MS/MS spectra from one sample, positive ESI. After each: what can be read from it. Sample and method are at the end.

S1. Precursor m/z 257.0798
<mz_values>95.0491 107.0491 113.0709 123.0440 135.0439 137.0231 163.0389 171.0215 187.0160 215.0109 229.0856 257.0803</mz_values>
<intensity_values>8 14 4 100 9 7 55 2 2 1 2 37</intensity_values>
<assignment>"C6H7O+ from *c1ccc(O)cc1" "C7H7O+ (C8H6O3 lost)" "" "C7H7O2+ (C8H6O2 lost)" "C8H7O2+ (C7H6O2 lost)" "C7H5O3+ (C8H8O lost)" "C9H7O3+ from *C1COc2cc(O)ccc2C1=O" "" "" "" "C14H13O3+ (CO lost)" "C15H13O4+ (precursor)"</assignment>
ID: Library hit: Dihydrodaidzein; C15H12O4; [M+H]+; O=C1c2ccc(O)cc2OCC1c1ccc(O)cc1. Eluted at 4.3 min.

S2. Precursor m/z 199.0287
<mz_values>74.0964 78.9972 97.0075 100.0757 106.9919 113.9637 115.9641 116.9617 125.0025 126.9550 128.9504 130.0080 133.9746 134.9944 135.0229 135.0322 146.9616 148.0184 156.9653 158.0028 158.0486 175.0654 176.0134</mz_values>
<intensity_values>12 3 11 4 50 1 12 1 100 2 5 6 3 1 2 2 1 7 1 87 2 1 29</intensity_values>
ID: No confident match or formula. Eluted at 4.3 min.

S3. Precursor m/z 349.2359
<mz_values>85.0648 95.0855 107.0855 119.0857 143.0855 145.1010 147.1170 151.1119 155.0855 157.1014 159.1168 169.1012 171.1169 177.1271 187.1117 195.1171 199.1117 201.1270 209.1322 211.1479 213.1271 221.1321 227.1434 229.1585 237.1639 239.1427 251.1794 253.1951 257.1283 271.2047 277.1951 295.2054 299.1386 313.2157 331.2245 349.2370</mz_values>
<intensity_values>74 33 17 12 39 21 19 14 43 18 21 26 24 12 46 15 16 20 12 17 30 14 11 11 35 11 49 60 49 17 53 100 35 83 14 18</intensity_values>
<assignment>"C5H9O+" "C7H11+" "C8H11+" "C9H11+" "C11H11+" "C11H13+" "C11H15+" "C10H15O+ (C11H18O3 lost)" "C12H11+ (C9H22O4 lost)" "C12H13+ (C9H20O4 lost)" "C12H15+ (C9H18O4 lost)" "C13H13+ (C8H20O4 lost)" "C13H15+ (C8H18O4 lost)" "C12H17O+ (C9H16O3 lost)" "C13H15O+ (C8H18O3 lost)" "" "" "C14H17O+ (C7H16O3 lost)" "" "" "" "" "" "C16H21O+ (C5H12O3 lost)" "C18H21+ (C3H12O4 lost)" "" "C19H23+ (C2H10O4 lost)" "C19H25+ (C2H8O4 lost)" "" "C19H27O+ (C2H6O3 lost)" "C21H25+ (H8O4 lost)" "C21H27O+ (3 H2O lost)" "" "C21H29O2+ (2 H2O lost)" "" "C21H33O4+ (precursor)"</assignment>
ID: Likely formula C21H32O4 ([M+H]+, ion C21H33O4+). Eluted at 4.3 min.
Candidates for C21H32O4 [M+H]+, with the chance of each: 0.19 CC(=O)C1CCC2C3C(=O)CC4CC(O)CCC4(C)C3C(O)CC12C; 0.17 CC(=O)C1CCC2(O)C3CC=C4CC(O)CCC4(C)C3CC(O)C12C; 0.04 3b,15b,17a-Trihydroxy-pregnenone, CC(=O)C1(O)CC(O)C2C3CC=C4CC(O)CCC4(C)C3CCC21C; 0.60 not listed

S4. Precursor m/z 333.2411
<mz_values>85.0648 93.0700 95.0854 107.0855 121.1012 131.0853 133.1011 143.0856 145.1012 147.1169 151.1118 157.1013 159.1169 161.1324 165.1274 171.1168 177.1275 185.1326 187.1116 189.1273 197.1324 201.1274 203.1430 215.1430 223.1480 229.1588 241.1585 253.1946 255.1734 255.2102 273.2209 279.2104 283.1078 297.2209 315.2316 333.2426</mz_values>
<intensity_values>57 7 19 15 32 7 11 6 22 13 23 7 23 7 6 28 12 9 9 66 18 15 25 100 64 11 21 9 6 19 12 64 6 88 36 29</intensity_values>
<assignment>"C5H9O+" "C7H9+" "C7H11+" "C8H11+" "C9H13+" "C10H11+" "C10H13+" "C11H11+ (C10H22O3 lost)" "C11H13+ (C10H20O3 lost)" "C11H15+ (C10H18O3 lost)" "C10H15O+ (C11H18O2 lost)" "C12H13+ (C9H20O3 lost)" "C12H15+ (C9H18O3 lost)" "" "" "C13H15+ (C8H18O3 lost)" "" "C14H17+ (C7H16O3 lost)" "" "" "" "" "" "C15H19O+ (C6H14O2 lost)" "" "C16H21O+ (C5H12O2 lost)" "" "" "" "C19H27+ (C2H6O3 lost)" "C19H29O+ (C2H4O2 lost)" "C21H27+ (3 H2O lost)" "" "C21H29O+ (2 H2O lost)" "C21H31O2+ (H2O lost)" "C21H33O3+ (precursor)"</assignment>
ID: Tentative: Alfaxalone (C21H32O3, [M+H]+), CC(=O)C1CCC2C3CCC4CC(O)CCC4(C)C3C(=O)CC12C, or a close isomer. Eluted at 4.3 min.

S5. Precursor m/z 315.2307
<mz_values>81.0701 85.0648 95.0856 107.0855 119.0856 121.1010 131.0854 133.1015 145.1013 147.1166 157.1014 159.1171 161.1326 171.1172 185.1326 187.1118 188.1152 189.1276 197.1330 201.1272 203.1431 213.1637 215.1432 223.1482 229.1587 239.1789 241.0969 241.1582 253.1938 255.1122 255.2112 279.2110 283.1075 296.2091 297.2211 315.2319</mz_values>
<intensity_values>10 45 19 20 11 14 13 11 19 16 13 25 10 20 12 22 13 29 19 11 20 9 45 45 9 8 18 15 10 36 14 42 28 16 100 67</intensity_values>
<assignment>"C6H9+" "C5H9O+" "C7H11+" "C8H11+" "C9H11+ (C12H20O2 lost)" "C9H13+ (C12H18O2 lost)" "C10H11+ (C11H20O2 lost)" "C10H13+ (C11H18O2 lost)" "C11H13+ (C10H18O2 lost)" "C11H15+ (C10H16O2 lost)" "C12H13+ (C9H18O2 lost)" "C12H15+ (C9H16O2 lost)" "C12H17+ (C9H14O2 lost)" "C13H15+ (C8H16O2 lost)" "C14H17+ (C7H14O2 lost)" "C13H15O+ (C8H16O lost)" "" "C13H17O+ (C8H14O lost)" "C15H17+ (C6H14O2 lost)" "C14H17O+ (C7H14O lost)" "C14H19O+ (C7H12O lost)" "C16H21+ (C5H10O2 lost)" "C15H19O+ (C6H12O lost)" "" "C16H21O+ (C5H10O lost)" "C18H23+ (C3H8O2 lost)" "" "C17H21O+ (C4H10O lost)" "" "" "C19H27+ (C2H4O2 lost)" "C21H27+ (2 H2O lost)" "" "" "C21H29O+ (H2O lost)" "C21H31O2+ (precursor)"</assignment>
ID: Ion formula C21H31O2+; adduct and structure open. Likely class: Steroids and steroid derivatives. Eluted at 4.3 min.

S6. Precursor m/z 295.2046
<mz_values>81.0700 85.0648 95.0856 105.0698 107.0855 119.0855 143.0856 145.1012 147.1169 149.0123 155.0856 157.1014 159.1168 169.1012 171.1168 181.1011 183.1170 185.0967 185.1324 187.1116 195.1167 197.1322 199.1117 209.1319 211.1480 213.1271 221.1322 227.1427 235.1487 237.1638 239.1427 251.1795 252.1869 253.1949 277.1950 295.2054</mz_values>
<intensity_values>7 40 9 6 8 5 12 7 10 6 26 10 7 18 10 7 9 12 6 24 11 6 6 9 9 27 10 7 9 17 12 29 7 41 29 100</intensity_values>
<assignment>"C6H9+" "C5H9O+" "C7H11+" "C8H9+ (C13H18O lost)" "C8H11+ (C13H16O lost)" "C9H11+ (C12H16O lost)" "C11H11+ (C10H16O lost)" "C11H13+ (C10H14O lost)" "C11H15+ (C10H12O lost)" "" "C12H11+ (C9H16O lost)" "C12H13+ (C9H14O lost)" "C12H15+ (C9H12O lost)" "C13H13+ (C8H14O lost)" "C13H15+ (C8H12O lost)" "C14H13+ (C7H14O lost)" "C14H15+ (C7H12O lost)" "C13H13O+ (C8H14 lost)" "C14H17+ (C7H10O lost)" "C13H15O+ (C8H12 lost)" "C15H15+ (C6H12O lost)" "C15H17+ (C6H10O lost)" "C14H15O+ (C7H12 lost)" "C16H17+ (C5H10O lost)" "C16H19+ (C5H8O lost)" "C15H17O+ (C6H10 lost)" "C17H17+ (C4H10O lost)" "C16H19O+ (C5H8 lost)" "C18H19+ (C3H8O lost)" "C18H21+ (C3H6O lost)" "C17H19O+ (C4H8 lost)" "C19H23+ (C2H4O lost)" "C19H24+•" "C19H25+ (C2H2O lost)" "C21H25+ (H2O lost)" "C21H27O+ (precursor)"</assignment>
ID: Ion formula C21H27O+; adduct and structure open. Likely class: Steroids and steroid derivatives. Possibly an in-source product of S3. Eluted at 4.3 min.

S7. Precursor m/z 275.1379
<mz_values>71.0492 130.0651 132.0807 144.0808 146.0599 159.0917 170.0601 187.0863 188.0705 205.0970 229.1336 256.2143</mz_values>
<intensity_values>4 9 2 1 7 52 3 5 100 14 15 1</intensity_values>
<assignment>"C4H7O+" "C9H8N+ (C6H11NO3 lost)" "" "" "C9H8NO+ (C6H11NO2 lost)" "C10H11N2+ (C5H8O3 lost)" "" "C11H11N2O+ (C4H8O2 lost)" "C11H10NO2+ (C4H9NO lost)" "C11H13N2O2+ (C4H6O lost)" "C14H17N2O+ (CH2O2 lost)" ""</assignment>
ID: Likely formula C15H18N2O3 ([M+H]+, ion C15H19N2O3+). Eluted at 4.4 min.
Candidates for C15H18N2O3 [M+H]+, with the chance of each: 0.07 3-(1H-indol-3-yl)-2-(2-methylpropanamido)propanoic acid, CC(C)C(=O)NC(Cc1c[nH]c2ccccc12)C(=O)O; 0.05 C4:0 N-Acyl Tryptophan, CCCC(=O)NC(Cc1c[nH]c2ccccc12)C(=O)O (in silico); 0.88 not listed

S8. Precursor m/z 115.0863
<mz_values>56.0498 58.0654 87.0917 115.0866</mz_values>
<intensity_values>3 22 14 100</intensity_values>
<assignment>"C3H6N+ (C2H5NO lost)" "C3H8N+ (C2H3NO lost)" "C4H11N2+ (CO lost)" "C5H11N2O+ (precursor)"</assignment>
ID: Ion formula C5H11N2O+; adduct and structure open. Possibly formed in the source. Eluted at 4.4 min.

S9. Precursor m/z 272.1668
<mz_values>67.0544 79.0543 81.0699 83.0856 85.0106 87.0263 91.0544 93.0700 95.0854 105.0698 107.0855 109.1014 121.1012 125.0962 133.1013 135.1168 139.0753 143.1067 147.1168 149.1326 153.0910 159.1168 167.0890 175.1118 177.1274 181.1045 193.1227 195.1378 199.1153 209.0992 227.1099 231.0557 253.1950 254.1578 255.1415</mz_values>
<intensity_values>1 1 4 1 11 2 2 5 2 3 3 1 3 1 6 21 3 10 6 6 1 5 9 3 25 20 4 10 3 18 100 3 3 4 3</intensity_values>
<assignment>"" "" "" "" "C4H5S+ (C10H21NO2 lost)" "" "" "C7H9+ (C7H17NO2S lost)" "" "" "" "" "" "" "C10H13+ (C4H13NO2S lost)" "C10H15+ (C4H11NO2S lost)" "" "C8H15O2+ (C6H11NS lost)" "C11H15+ (C3H11NO2S lost)" "C11H17+ (C3H9NO2S lost)" "" "C12H15+ (C2H11NO2S lost)" "C10H15S+ (C4H11NO2 lost)" "" "C12H17O+ (C2H9NOS lost)" "C11H17S+ (C3H9NO2 lost)" "" "C12H19O2+ (C2H7NS lost)" "" "C12H17OS+ (C2H9NO lost)" "C12H19O2S+ (C2H7N lost)" "" "" "" ""</assignment>
ID: Ion formula C14H26NO2S+; adduct and structure open. Eluted at 4.4 min.

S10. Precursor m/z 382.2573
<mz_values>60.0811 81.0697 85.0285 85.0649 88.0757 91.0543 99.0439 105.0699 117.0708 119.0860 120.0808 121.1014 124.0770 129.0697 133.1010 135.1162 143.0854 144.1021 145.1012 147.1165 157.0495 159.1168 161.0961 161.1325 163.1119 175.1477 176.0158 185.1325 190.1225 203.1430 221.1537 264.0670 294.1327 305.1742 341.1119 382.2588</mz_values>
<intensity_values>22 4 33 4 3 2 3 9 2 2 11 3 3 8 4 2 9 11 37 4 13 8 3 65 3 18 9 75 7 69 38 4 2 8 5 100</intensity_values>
<assignment>"C3H10N+" "C6H9+" "C4H5O2+" "C5H9O+" "" "" "" "C8H9+" "" "" "C8H10N+" "" "" "C10H9+" "C10H13+" "" "C11H11+" "C7H14NO2+" "C11H13+" "C11H15+" "C7H9O4+" "C12H15+" "" "C12H17+" "" "C13H19+" "" "C14H17+ (C7H19NO5 lost)" "C12H16NO+ (C9H20O4 lost)" "C14H19O+ (C7H17NO4 lost)" "C14H21O2+ (C7H15NO3 lost)" "" "" "C18H25O4+ (C3H11NO lost)" "" "C21H36NO5+ (precursor)"</assignment>
ID: [M+H]+ of CAR 14:3;O, C21H35NO5 (rule-based lipid annotation). Eluted at 4.4 min.

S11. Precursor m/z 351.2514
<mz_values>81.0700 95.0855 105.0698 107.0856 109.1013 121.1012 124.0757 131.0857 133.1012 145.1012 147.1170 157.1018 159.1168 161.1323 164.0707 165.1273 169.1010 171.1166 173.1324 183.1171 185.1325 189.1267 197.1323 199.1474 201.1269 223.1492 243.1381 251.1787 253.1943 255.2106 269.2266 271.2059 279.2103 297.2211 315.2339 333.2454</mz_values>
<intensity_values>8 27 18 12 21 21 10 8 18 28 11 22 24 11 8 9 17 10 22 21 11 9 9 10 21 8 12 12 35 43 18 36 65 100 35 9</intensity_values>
<assignment>"C6H9+" "C7H11+" "C8H9+" "C8H11+" "C8H13+" "C9H13+" "" "C10H11+" "C10H13+" "C11H13+" "C11H15+" "C12H13+ (C9H22O4 lost)" "C12H15+ (C9H20O4 lost)" "C12H17+ (C9H18O4 lost)" "" "C11H17O+ (C10H18O3 lost)" "C13H13+ (C8H22O4 lost)" "C13H15+ (C8H20O4 lost)" "C13H17+ (C8H18O4 lost)" "C14H15+ (C7H20O4 lost)" "C14H17+ (C7H18O4 lost)" "C13H17O+ (C8H18O3 lost)" "" "" "" "" "" "C19H23+ (C2H12O4 lost)" "C19H25+ (C2H10O4 lost)" "C19H27+ (C2H8O4 lost)" "C20H29+ (CH6O4 lost)" "C19H27O+ (C2H8O3 lost)" "C21H27+ (H8O4 lost)" "C21H29O+ (3 H2O lost)" "" ""</assignment>
ID: Likely formula C21H34O4 ([M+H]+, ion C21H35O4+). Eluted at 4.4 min.

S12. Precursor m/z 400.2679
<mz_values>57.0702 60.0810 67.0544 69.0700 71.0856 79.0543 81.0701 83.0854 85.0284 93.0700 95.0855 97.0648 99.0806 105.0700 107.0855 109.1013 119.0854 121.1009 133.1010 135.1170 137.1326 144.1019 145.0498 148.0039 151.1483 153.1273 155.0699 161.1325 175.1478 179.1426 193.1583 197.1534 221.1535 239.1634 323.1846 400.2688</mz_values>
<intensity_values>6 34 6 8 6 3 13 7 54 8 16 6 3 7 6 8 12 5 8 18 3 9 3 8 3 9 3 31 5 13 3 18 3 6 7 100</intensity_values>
<assignment>"C4H9+" "C3H10N+" "C5H7+" "C5H9+" "C5H11+" "C6H7+" "C6H9+" "C6H11+" "C4H5O2+" "C7H9+" "C7H11+" "C6H9O+" "C6H11O+" "C8H9+" "C8H11+" "C8H13+" "C9H11+" "C9H13+" "C10H13+" "C10H15+" "C10H17+" "C7H14NO2+" "C6H9O4+" "" "C11H19+" "C10H17O+" "C8H11O3+" "C12H17+" "C13H19+" "C12H19O+" "C13H21O+" "C12H21O2+" "C14H21O2+ (C7H17NO4 lost)" "C14H23O3+ (C7H15NO3 lost)" "C18H27O5+ (C3H11NO lost)" "C21H38NO6+ (precursor)"</assignment>
ID: Lipid: CAR 14:2;O2 (C21H37NO6, [M+H]+). Eluted at 4.4 min.

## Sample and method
Species: Canis lupus
Instrument: Q Exactive
This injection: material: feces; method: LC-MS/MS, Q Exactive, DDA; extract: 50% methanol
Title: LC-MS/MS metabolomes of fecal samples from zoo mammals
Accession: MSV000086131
